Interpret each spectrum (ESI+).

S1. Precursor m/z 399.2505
299.162	41 C12H28O6P+ (piece *OP(=O)(OCCOCCCC)OCCOCCCC)
262.922	15
240.903	8
225.086	5
211.092	7
199.073	100 C6H16O5P+
194.935	15
143.010	20 C2H8O5P+
123.041	15
101.096	54 C6H13O+ (piece *CCOCCCC)
98.984	25 H4O4P+
83.086	30 C6H11+
72.004	5
64.978	17
60.031	5
59.050	6 C3H7O+
57.070	96 C4H9+ (piece *CCCC)
55.055	38 C4H7+
C18H39O7P, seen as [M+H]+; assigned to Tri(butoxyethyl)phosphate, CCCCOCCOP(=O)(OCCOCCCC)OCCOCCCC. (p = 0.95). tR 388 s.
Possible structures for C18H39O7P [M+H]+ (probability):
  0.95 Tri(butoxyethyl)phosphate, CCCCOCCOP(=O)(OCCOCCCC)OCCOCCCC
  0.05 other

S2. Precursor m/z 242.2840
242.284	100 C16H36N+ (precursor)
144.011	3
130.159	9 C8H20N+
130.113	2
111.942	2
71.086	21 C5H11+
67.023	2
57.070	14 C4H9+
The ion is C16H36N+. Likely class: Organonitrogen compounds. (p = 1.00). tR 323 s.

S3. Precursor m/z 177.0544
177.054	11 C10H9O3+ (precursor)
172.952	9
159.117	11
149.059	4 C9H9O2+ (loss of CO)
149.023	100 C8H5O3+ (loss of C2H4)
145.028	12 C9H5O2+ (loss of CH4O)
135.117	8
131.086	4
121.101	15
121.028	7 C7H5O2+ (loss of C3H4O)
119.085	7
119.049	6 C8H7O+ (loss of C2H2O2)
117.070	5
107.086	9
93.070	6 C7H9+ (loss of C3O3)
58.066	5
The ion is C10H9O3+. (p = 0.96). tR 293 s.
Possible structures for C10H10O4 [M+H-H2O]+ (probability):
  0.19 Monoethyl phthalate, CCOC(=O)c1ccccc1C(=O)O
  0.81 other

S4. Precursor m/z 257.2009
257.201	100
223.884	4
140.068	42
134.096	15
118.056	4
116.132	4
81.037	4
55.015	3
No confident match or formula. tR 294 s.

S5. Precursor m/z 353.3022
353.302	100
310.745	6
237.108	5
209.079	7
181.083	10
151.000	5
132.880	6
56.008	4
Not annotated. tR 336 s.

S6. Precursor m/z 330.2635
312.255	15
219.211	10 C16H27+
149.132	7 C11H17+
135.117	9 C10H15+
108.143	7
97.101	9 C7H13+
88.075	8
83.086	18 C6H11+
81.070	10 C6H9+
76.040	100 C2H6NO2+
71.086	6 C5H11+
69.102	6
69.070	10 C5H9+
67.055	7 C5H7+
64.978	11
57.070	8 C4H9+
55.055	6 C4H7+
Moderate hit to 3-hydroxyhexadecanoyl glycine, CCCCCCCCCCCCCC(O)CC(=O)NCC(=O)O; C18H35NO4 as [M+H]+. The formula is firmer than the structure. The spectrum does not place double bonds or branches. tR 389 s.

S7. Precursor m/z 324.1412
324.140	31 C14H23NNaO6+ (precursor)
322.222	6
279.119	6
277.141	63
275.782	5
257.102	5 C12H17O6+ (loss of C2H6NNa)
251.157	5
155.031	100 C5H8NaO4+
128.840	5
124.924	5
124.120	6
123.117	64 C9H15+
115.039	14 C5H7O3+
95.085	5 C7H11+
81.070	20 C6H9+
59.026	4
C14H23NNaO6+; most likely C14H23NO6 as [M+Na]+. No structure assigned. (p = 0.96). tR 332 s.

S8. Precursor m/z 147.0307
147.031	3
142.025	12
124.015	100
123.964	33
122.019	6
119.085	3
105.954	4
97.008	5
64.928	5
Unknown. tR 383 s.

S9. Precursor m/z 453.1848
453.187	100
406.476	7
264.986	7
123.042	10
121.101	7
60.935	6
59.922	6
No annotation. tR 324 s.

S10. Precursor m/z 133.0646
133.065	100 C9H9O+ (precursor)
131.087	3
123.080	28
122.019	10
106.073	4
105.070	70 C8H9+ (loss of CO)
103.054	8 C8H7+ (loss of CH2O)
93.877	3
91.054	11 C7H7+ (loss of C2H2O)
89.002	6
86.075	3
79.054	14 C6H7+ (loss of C3H2O)
68.098	2
64.927	4
The ion is C9H9O+. Likely class: Benzene and substituted derivatives. (p = 1.00). tR 313 s.

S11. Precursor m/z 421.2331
421.233	100 C18H39NaO7P+ (precursor)
350.928	7
321.144	35 C12H27NaO6P+
319.126	6
221.055	12 C6H15NaO5P+
203.044	10 C6H13NaO4P+
146.982	51 C2H5NaO4P+
C18H39NaO7P+; most likely C18H39O7P as [M+Na]+. No structure assigned. Likely class: Organic phosphoric acids and derivatives. (p = 1.00). tR 387 s.
Possible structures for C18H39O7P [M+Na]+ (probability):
  0.17 Tri(butoxyethyl)phosphate, CCCCOCCOP(=O)(OCCOCCCC)OCCOCCCC
  0.83 other

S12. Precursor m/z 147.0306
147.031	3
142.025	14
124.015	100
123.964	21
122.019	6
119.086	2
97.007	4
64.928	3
Unassigned. tR 353 s.

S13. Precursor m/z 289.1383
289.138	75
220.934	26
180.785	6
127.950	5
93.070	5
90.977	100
Unknown. tR 324 s.

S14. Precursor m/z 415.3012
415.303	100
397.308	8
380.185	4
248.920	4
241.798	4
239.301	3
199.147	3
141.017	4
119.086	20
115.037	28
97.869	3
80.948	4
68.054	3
Unknown. tR 380 s.

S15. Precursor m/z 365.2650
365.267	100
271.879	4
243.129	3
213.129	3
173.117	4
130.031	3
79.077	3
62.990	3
Unassigned. tR 299 s.

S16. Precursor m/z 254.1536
254.154	24 C17H20NO+ (precursor)
123.100	2
122.096	59 C8H12N+
106.074	4
105.070	100 C8H9+
91.054	3
C17H20NO+; most likely C17H19NO as [M+H]+. No structure assigned. Likely class: Fatty Acyls. (p = 1.00). tR 301 s.

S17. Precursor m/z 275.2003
275.200	100 C18H27O2+ (precursor)
257.190	11 C18H25O+ (loss of H2O)
206.035	7
161.132	8 C12H17+
159.117	16 C12H15+
149.097	7 C10H13O+
147.117	17 C11H15+
145.101	15 C11H13+
133.101	27 C10H13+
131.085	7 C10H11+
121.101	12 C9H13+
119.085	22 C9H11+
107.086	10 C8H11+
105.070	26 C8H9+
95.086	10 C7H11+
93.070	13 C7H9+
91.054	11 C7H7+
81.070	13 C6H9+
79.054	9 C6H7+
69.070	8 C5H9+
67.054	8 C5H7+
58.044	5
55.055	5 C4H7+
The ion is C18H27O2+. Likely class: Fatty Acyls. (p = 1.00). tR 293 s.

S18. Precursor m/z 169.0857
169.086	16 C9H13O3+ (precursor)
127.075	20 C7H11O2+ (loss of C2H2O)
123.080	61 C8H11O+ (loss of CH2O2)
111.044	20 C6H7O2+ (loss of C3H6O)
109.065	100 C7H9O+ (loss of C2H4O2)
95.085	9 C7H11+ (loss of C2H2O3)
91.031	6
84.960	20
81.070	40 C6H9+ (loss of C3H4O3)
63.997	6
C9H13O3+; most likely C9H12O3 as [M+H]+. No structure assigned. (p = 0.88). tR 395 s.
Possible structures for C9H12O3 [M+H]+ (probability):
  0.18 3-methyl-2-(3-oxobutyl)-2H-furan-5-one, CC(=O)CCC1OC(=O)C=C1C
  0.14 3,5-dimethyl-5-(2-oxopropyl)furan-2-one, CC(=O)CC1(C)C=C(C)C(=O)O1
  0.07 CC(=O)CCC1=C(C)COC1=O (in silico)
  0.03 CC(=O)CC1OC(=O)C(C)=C1C (in silico)
  0.58 other

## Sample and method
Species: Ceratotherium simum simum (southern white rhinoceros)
Mass spectrometer: Q Exactive
Study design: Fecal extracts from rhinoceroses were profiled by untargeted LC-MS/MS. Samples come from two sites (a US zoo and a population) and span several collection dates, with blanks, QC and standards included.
Extract: methanol-water (1:1)
Sex: female
Setting: zoo
Health: healthy
Method: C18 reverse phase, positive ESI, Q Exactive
Latitude and longitude as deposited: 32.88 N, 117.23 W
Material: feces
Dataset: SD Zoo - Rhino fecal samples 2019
Repository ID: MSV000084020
